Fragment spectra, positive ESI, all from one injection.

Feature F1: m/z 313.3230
{57.0705, 23} (C4H9+)
{71.0868, 3}
{74.0965, 2}
{130.1597, 100} (C8H20N+ loss of C11H21NO)
{156.1402, 11}
{158.1631, 3}
{267.1646, 19}
{313.3223, 27} (C19H41N2O+ (precursor))
What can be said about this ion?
Likely formula C19H40N2O ([M+H]+, ion C19H41N2O+). RT = 17.8 min.
Candidates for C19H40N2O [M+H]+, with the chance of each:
1,1-dibutyl-3-decylurea, CCCCCCCCCCNC(=O)N(CCCC)CCCC (28%)
none of these (72%)

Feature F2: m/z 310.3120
{55.0546, 35} (C4H7+)
{57.0714, 26}
{71.0848, 32} (C5H11+)
{83.0853, 69} (C6H11+)
{85.1017, 35} (C6H13+)
{95.0865, 52} (C7H11+)
{97.1021, 100} (C7H13+)
{100.0741, 39}
{111.0808, 86} (C7H11O+ loss of C13H29N)
{111.1150, 37}
{121.1022, 31} (C9H13+ loss of C11H27NO)
{122.1064, 45}
{135.1211, 23}
{142.9365, 29}
{149.1320, 31} (C11H17+ loss of C9H23NO)
{233.0107, 23}
{260.9467, 32}
{310.3130, 62} (C20H40NO+ (precursor))
Identity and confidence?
The ion is C20H40NO+. RT = 17.9 min

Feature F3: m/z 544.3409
{59.0477, 8}
{86.0971, 14} (C5H12N+)
{104.1078, 100} (C5H14NO+)
{146.9830, 4} (C2H5NaO4P+)
{255.2269, 5}
{289.1086, 5}
{296.1955, 4}
{321.2165, 3}
{322.9176, 5}
{339.2929, 21}
{388.2019, 3}
{455.1303, 3}
{476.3128, 2}
{481.0907, 3}
{485.2656, 100} (C23H43NaO7P+ loss of C3H9N)
{535.2953, 7}
{544.3410, 25} (C26H52NNaO7P+ (precursor))
What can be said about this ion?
Likely formula C26H52NO7P ([M+Na]+, ion C26H52NNaO7P+). RT = 17.8 min

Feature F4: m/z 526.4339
{85.1011, 2}
{89.0610, 63}
{104.1044, 3}
{133.0868, 100}
{134.0876, 6}
{137.1299, 3}
{177.1132, 29}
{239.1491, 11} (C10H23O6+)
{265.1671, 3}
{267.1598, 3}
{283.1773, 5} (C12H27O7+)
{327.2007, 39} (C14H31O8+ loss of C13H29N)
{328.2056, 2}
{398.9053, 3}
{436.2780, 2}
{476.3139, 5}
{478.3286, 4}
Identity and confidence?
Likely formula C27H56O8 ([M+NH4]+, ion C27H60NO8+). RT = 17.7 min.
Candidates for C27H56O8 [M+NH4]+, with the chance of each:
CCCCCCCCCCCCCOCCOCCOCCOCCOCCOCCOCCO (19%)
CCCCCCCCCCCC(C)OCCOCCOCCOCCOCCOCCOCCO (in silico) (10%)
none of these (71%)

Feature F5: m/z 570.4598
{71.0478, 3}
{73.0641, 2}
{89.0603, 100} (C4H9O2+)
{133.0863, 95} (C6H13O3+)
{134.0904, 3}
{177.1140, 34}
{184.0716, 2}
{221.1385, 6} (C10H21O5+)
{223.1559, 3}
{232.1230, 5}
{283.1780, 7}
{371.2290, 35} (C16H35O9+ loss of C13H29N)
{381.1608, 6}
{415.1426, 3}
{429.7368, 3}
{529.1498, 2}
{538.0635, 4}
{548.3453, 6}
Best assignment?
Likely formula C29H60O9 ([M+NH4]+, ion C29H64NO9+). RT = 17.7 min.
Candidates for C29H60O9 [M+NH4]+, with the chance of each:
CCCCCCCCCCCC(C)OCCOCCOCCOCCOCCOCCOCCOCCO (26%)
CCCCCCCCCCCCCOCCOCCOCCOCCOCCOCCOCCOCCO (14%)
CCCCCCCCCCC(CC)OCCOCCOCCOCCOCCOCCOCCOCCO (in silico) (4%)
CCCCCCC(CCCCCC)OCCOCCOCCOCCOCCOCCOCCOCCO (in silico) (3%)
none of these (53%)

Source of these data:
Sample origin: Mus musculus
Acquired on: 6545 Q-TOF LC/MS
Study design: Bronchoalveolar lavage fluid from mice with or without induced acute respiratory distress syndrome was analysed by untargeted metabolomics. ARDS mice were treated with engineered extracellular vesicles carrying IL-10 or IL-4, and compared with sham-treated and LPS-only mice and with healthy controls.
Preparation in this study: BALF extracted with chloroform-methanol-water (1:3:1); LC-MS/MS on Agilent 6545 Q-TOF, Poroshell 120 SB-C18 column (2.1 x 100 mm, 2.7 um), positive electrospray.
Health: ARDS (acute respiratory distress syndrome)
Treatment: sham
Material: bronchoalveolar lavage fluid
Latitude and longitude as deposited: 40.00 N, 83.02 W
Extract: chloroform-methanol-water (1:3:1)
Data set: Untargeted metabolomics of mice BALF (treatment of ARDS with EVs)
Keywords: BALF, Mouse, ARDS, Lung inflammation, Extracellular vesicles
